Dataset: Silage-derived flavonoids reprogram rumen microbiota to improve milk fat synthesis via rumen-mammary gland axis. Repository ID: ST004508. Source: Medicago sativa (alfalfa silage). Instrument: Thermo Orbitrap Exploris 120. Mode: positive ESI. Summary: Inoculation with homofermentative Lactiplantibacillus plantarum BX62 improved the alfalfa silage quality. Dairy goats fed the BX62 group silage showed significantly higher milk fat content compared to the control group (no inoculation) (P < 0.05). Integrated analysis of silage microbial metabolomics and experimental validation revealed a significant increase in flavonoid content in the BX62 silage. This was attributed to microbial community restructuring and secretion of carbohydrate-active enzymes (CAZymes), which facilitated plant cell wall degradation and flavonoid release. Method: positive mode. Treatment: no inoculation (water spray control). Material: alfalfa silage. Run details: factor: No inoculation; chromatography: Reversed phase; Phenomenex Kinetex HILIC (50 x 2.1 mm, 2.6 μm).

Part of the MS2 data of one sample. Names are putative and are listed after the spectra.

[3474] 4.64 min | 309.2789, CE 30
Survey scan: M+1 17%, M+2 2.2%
strong (>30%): 55.0544 67.0543 69.0699 81.0699 [C6H9+] 83.0855 [C6H11+] 95.0855 [C7H11+] 97.1012 [C7H13+] 109.1013 [C8H13+] 121.1012 [C9H13+ (loss of C11H24O2)] 125.0962 [C8H13O+ (loss of C12H24O)] 150.1275 245.2265 [C18H29+ (loss of C2H8O2)] 263.2370 [C18H31O+ (loss of C2H6O)] 292.2276
[3478] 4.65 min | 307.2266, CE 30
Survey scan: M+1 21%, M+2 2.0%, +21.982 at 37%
strong (>30%): 219.1745 [C15H23O+ (loss of C4H8O2)]
medium (5-30%): 57.0336 [C3H5O+] 67.0543 [C5H7+] 81.0699 [C6H9+] 93.0699 [C7H9+] 95.0856 [C7H11+] 119.0856 [C9H11+ (loss of C10H20O3)] 121.1012 [C9H13+ (loss of C10H18O3)] 133.1012 [C10H13+ (loss of C9H18O3)] 185.1326 203.1436 [C14H19O+ (loss of C5H12O2)] 220.1780 275.2007 [C18H27O2+ (loss of CH4O)] 307.2265 [precursor]
[3482] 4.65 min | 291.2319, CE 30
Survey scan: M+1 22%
strong (>30%): 79.0543 [C6H7+] 81.0699 [C6H9+] 93.0699 [C7H9+ (loss of C12H22O2)] 95.0855 [C7H11+ (loss of C12H20O2)] 107.0856 [C8H11+ (loss of C11H20O2)] 121.1012 [C9H13+ (loss of C10H18O2)] 135.1169 [C10H15+ (loss of C9H16O2)] 149.1326 [C11H17+ (loss of C8H14O2)] 291.2322 [precursor]
medium (5-30%): 67.0543 [C5H7+] 109.1012 [C8H13+ (loss of C11H18O2)] 133.1013 [C10H13+ (loss of C9H18O2)] 136.1203 163.1484 [C12H19+ (loss of C7H12O2)]
[3488] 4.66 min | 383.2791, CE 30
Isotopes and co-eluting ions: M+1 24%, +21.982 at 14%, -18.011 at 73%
strong (>30%): 111.0440 [C6H7O2+] 125.0598 [C7H9O2+] 137.0598 [C8H9O2+] 181.1224 [C11H17O2+] 277.1801 349.2741 383.2796 [precursor]
medium (5-30%): 135.1168 [C10H15+] 153.1275 [C10H17O+] 163.1119 [C11H15O+] 179.1431 [C12H19O+] 195.1380 [C12H19O2+ (loss of C10H20O3)] 249.1854 [C16H25O2+ (loss of C6H14O3)] 350.2808
[3492] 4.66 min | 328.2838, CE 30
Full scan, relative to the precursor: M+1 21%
strong (>30%): 74.0601 [C3H8NO+]
medium (5-30%): 60.0444 [C2H6NO+] 328.2850 [precursor]
weak (<5%): 81.0700 [C6H9+] 95.0855 [C7H11+] 263.2365
[3493] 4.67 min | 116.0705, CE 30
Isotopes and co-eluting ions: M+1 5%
strong (>30%): 70.0651 [C4H8N+ pyrrolinium (proline/pyrrolidine immonium)] 116.0706 [precursor]
[3510] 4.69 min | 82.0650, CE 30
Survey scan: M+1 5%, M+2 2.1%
strong (>30%): 41.0386 [C3H5+ (loss of C2H3N)] 55.0543 [C4H7+ (loss of HCN)] 82.0652 [precursor]
medium (5-30%): 42.0339 [C2H4N+ (loss of C3H4)] 79.0543
[3514] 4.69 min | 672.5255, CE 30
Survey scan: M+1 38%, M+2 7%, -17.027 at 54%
strong (>30%): 115.1118 [C7H15O+] 117.0911 [C6H13O2+] 173.1536 [C10H21O2+]
medium (5-30%): 101.0962 [C6H13O+] 175.1329 [C9H19O3+] 231.1955 [C13H27O3+]
weak (<5%): 97.1011 [C7H13+] 174.1567
[3535] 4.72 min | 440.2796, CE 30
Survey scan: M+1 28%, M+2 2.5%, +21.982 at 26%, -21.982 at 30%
strong (>30%): 120.0808 [C8H10N+] 166.0864 [C9H12NO2+] 219.1746
medium (5-30%): 81.0700 [C6H9+] 93.0699 [C7H9+] 95.0856 [C7H11+] 105.0698 [C8H9+] 107.0856 [C8H11+] 109.1012 [C8H13+] 119.0856 [C9H11+] 133.1013 [C10H13+] 201.1640 275.2010 [C18H27O2+ (loss of C9H11NO2)] 394.2739 [C26H36NO2+ (loss of CH2O2)]
[3545] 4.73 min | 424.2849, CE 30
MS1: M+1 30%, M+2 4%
strong (>30%): 120.0808 [C8H10N+] 166.0863 [C9H12NO2+]
medium (5-30%): 95.0855 [C7H11+] 119.0855 [C9H11+] 121.0843 133.1012 [C10H13+] 147.1169 [C11H15+] 161.1327 [C12H17+] 167.0898 175.1483 [C13H19+] 241.1955 [C18H25+ (loss of C9H13NO3)] 259.2060 [C18H27O+ (loss of C9H11NO2)] 260.2091 424.2886 [precursor]
[3548] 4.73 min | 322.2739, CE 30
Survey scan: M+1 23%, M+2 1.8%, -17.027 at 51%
strong (>30%): 62.0600 [C2H8NO+]
medium (5-30%): 67.0542 [C5H7+] 81.0699 [C6H9+] 95.0855 [C7H11+] 261.2214 [C18H29O+ (loss of C2H7NO)] 322.2750 [precursor]
weak (<5%): 93.0699 [C7H9+] 109.1013 [C8H13+] 121.1012 [C9H13+]
[3549] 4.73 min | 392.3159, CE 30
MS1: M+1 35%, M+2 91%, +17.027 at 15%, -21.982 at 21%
strong (>30%): 86.0965 [C5H12N+] 132.1020 [C6H14NO2+]
medium (5-30%): 81.0700 [C6H9+] 93.0698 [C7H9+] 95.0856 [C7H11+] 107.0856 [C8H11+] 119.0857 [C9H11+] 121.1013 [C9H13+] 133.1019 [C10H13+] 135.1169 [C10H15+] 145.1013 [C11H13+] 261.2211 [C18H29O+ (loss of C6H13NO2)] 346.3110 [C23H40NO+ (loss of CH2O2)]
weak (<5%): 109.1012 [C8H13+]
[3555] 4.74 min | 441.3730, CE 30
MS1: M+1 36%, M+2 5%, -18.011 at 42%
strong (>30%): 81.0699 [C6H9+] 95.0856 [C7H11+] 107.0856 [C8H11+] 109.1012 [C8H13+] 121.1012 [C9H13+] 135.1170 [C10H15+] 149.1327 [C11H17+] 161.1326 [C12H17+] 163.1482 [C12H19+] 177.1640 [C13H21+] 203.1796 [C15H23+] 229.1951 [C17H25+] 423.3644 441.3769 [precursor]
[3564] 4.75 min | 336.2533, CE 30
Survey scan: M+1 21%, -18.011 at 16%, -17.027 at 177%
strong (>30%): 67.0543 [C5H7+] 69.0700 [C5H9+] 79.0543 [C6H7+] 81.0699 [C6H9+] 93.0699 [C7H9+] 95.0855 [C7H11+] 147.1170 [C11H15+ (loss of C9H19NO3)] 318.2433 [C20H32NO2+ (loss of H2O)]
medium (5-30%): 55.0543 [C4H7+] 91.0542 [C7H7+] 107.0855 [C8H11+] 108.0808 [C7H10N+] 121.1013 [C9H13+] 193.1225 [C12H17O2+ (loss of C8H17NO)]
[3568] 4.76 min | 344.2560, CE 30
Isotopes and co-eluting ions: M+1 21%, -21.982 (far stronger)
strong (>30%): 344.2580 [precursor]
medium (5-30%): 60.0443 [C2H6NO+] 81.0698 [C6H9+] 88.0759 [C4H10NO+] 95.0857 [C7H11+] 109.1008 [C8H13+] 119.0856 [C9H11+] 263.2353 [C16H32NaO+ (loss of C4H3NO)] 284.2944 326.2703
weak (<5%): 71.0855 [C5H11+] 105.0694 [C8H9+] 121.1011 [C9H13+] 280.2617
[3572] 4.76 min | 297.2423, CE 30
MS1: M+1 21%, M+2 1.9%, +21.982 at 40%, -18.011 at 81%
strong (>30%): 67.0543 [C5H7+] 71.0856 [C5H11+] 81.0699 [C6H9+] 95.0856 [C7H11+] 99.0805 [C6H11O+ (loss of C12H22O2)] 109.1013 [C8H13+ (loss of C10H20O3)] 183.1382 [C11H19O2+ (loss of C7H14O)] 261.2213 [C18H29O+ (loss of 2 H2O)] 279.2322 [C18H31O2+ (loss of H2O)]
medium (5-30%): 69.0700 [C5H9+] 97.1011 [C7H13+] 125.0963 [C8H13O+ (loss of C10H20O2)] 135.1170 [C10H15+ (loss of C8H18O3)] 153.1277 [C10H17O+ (loss of C8H16O2)]
[3583] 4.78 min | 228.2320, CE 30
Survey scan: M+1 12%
strong (>30%): 228.2322 [precursor]
weak (<5%): 57.0698 [C4H9+ (loss of C10H21NO)] 60.0444 [C2H6NO+ (loss of C12H24)] 71.0856 [C5H11+ (loss of C9H19NO)] 95.0857 [C7H11+ (loss of C7H19NO)] 102.0913 [C5H12NO+ (loss of C9H18)] 116.1071 [C6H14NO+ (loss of C8H16)]
[3587] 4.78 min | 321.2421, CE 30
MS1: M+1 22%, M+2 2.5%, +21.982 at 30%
strong (>30%): 219.1745 [C15H23O+ (loss of C5H10O2)] 275.2010 [C18H27O2+ (loss of C2H6O)]
medium (5-30%): 57.0336 [C3H5O+] 62.0601 81.0700 [C6H9+] 93.0699 [C7H9+] 95.0856 [C7H11+] 107.0856 [C8H11+] 119.0855 [C9H11+] 125.0962 [C8H13O+ (loss of C12H20O2)] 133.1013 [C10H13+ (loss of C10H20O3)] 149.0962 [C10H13O+ (loss of C10H20O2)] 203.1436 [C14H19O+ (loss of C6H14O2)] 257.1907 [C18H25O+ (loss of C2H8O2)]
[3590] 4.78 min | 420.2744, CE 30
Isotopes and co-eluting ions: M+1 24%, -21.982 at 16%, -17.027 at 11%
strong (>30%): 420.2741 [precursor]
medium (5-30%): 122.0237 [C6H4NO2+] 140.0343 [C6H6NO3+]
weak (<5%): 55.0544 [C4H7+] 67.0542 [C5H7+] 69.0699 [C5H9+] 81.0700 [C6H9+] 83.0856 [C6H11+] 86.0966 [C5H12N+] 93.0699 [C7H9+] 95.0856 [C7H11+] 105.0701 [C8H9+] 107.0855 [C8H11+] 112.0397 [C5H6NO2+]
[3594] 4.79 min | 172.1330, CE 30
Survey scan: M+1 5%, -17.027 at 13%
strong (>30%): 67.0543 [C5H7+ (loss of C4H11NO2)] 109.1012 [C8H13+ (loss of CH5NO2)] 155.1067 [C9H15O2+ (loss of NH3)]
medium (5-30%): 55.0543 [C4H7+ (loss of C5H11NO2)] 59.0492 [C3H7O+ (loss of C6H11NO)] 83.0854 [C6H11+ (loss of C3H7NO2)] 95.0856 [C7H11+ (loss of C2H7NO2)] 119.0856 [C9H11+ (loss of 2 H2O + NH3)] 129.0697 131.0857 137.0962 [C9H13O+ (loss of H2O + NH3)] 143.0856 145.1012 172.1365

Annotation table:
3474 (309.2789): C20H36O2, [M+H]+: FA 18:2 ethyl ester or an isomer (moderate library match).
3478 (307.2266): Ion formula C19H31O3+; adduct and structure open.
3482 (291.2319): Ion formula C19H31O2+; adduct and structure open. Likely class: Fatty Acyls.
3488 (383.2791): Likely formula C22H38O5 ([M+H]+, ion C22H39O5+).
3492 (328.2838): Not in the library, but it fragments like 3-hydroxyhexadecanoyl serine (CCCCCCCCCCCCCC(O)CC(=O)NC(CO)C(=O)O) offset by -31.9898 = -O2. Ion C19H38NO3+, neutral C19H37NO3. Suggests two oxygens fewer. The formula is firmer than the structure.
3493 (116.0705): [M+H]+ of C5H9NO2: Proline, O=C(O)C1CCCN1.
Ranked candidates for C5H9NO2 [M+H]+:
- Proline, O=C(O)C1CCCN1: 0.92
- something else: 0.08
3510 (82.0650): Ion formula C5H8N+; adduct and structure open.
3514 (672.5255): Likely formula C34H70O11 ([M+NH4]+, ion C34H74NO11+). Likely class: Organooxygen compounds.
Ranked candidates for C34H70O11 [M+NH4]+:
- CCCCOC(C)COC(C)COC(C)COC(C)COC(C)COC(C)COC(C)COC(C)COC(C)COC(C)CO: 0.15
- CCCCOCC(C)OCC(C)OCC(C)OCC(C)OCC(C)OCC(C)OCC(C)OCC(C)OCC(C)OCC(C)O (in silico): 0.12
- something else: 0.73
3535 (440.2796): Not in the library, but it fragments like FA 18:3 amide of phenylalanine offset by +13.9793 = +O -H2. So [M+H]+ of C27H37NO4. The link is tentative.
3545 (424.2849): Likely formula C27H37NO3 ([M+H]+, ion C27H38NO3+). Likely class: Carboxylic acids and derivatives.
3548 (322.2739): Ion formula C20H36NO2+; adduct and structure open.
3549 (392.3159): Lipid FA 18:3 amide of leucine (C24H41NO3, [M+H]+), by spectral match.
3555 (441.3730): [M+H]+ of Soyaspongenol C (C30H48O2); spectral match. CC1(C)C=CC2(C)CCC3(C)C(=CCC4C5(C)CCC(O)C(C)(CO)C5CCC43C)C2C1
3564 (336.2533): Likely formula C20H33NO3 ([M+H]+, ion C20H34NO3+).
3568 (344.2560): Ion formula C20H35NNaO2+; adduct and structure open. Another ion of the same compound would help confirm this.
3572 (297.2423): Ion formula C18H33O3+; adduct and structure open.
3583 (228.2320): Likely formula C14H29NO ([M+H]+, ion C14H30NO+).
Ranked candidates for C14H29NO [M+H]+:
- Tetradecanamide, CCCCCCCCCCCCCC(N)=O: 0.30
- N-dodecylacetamide, CCCCCCCCCCCCNC(C)=O: 0.12
- something else: 0.58
3587 (321.2421): Ion formula C20H33O3+; adduct and structure open.
3590 (420.2744): Ion formula probably C24H38NO5+.
3594 (172.1330): Ion formula C9H18NO2+; adduct and structure open.
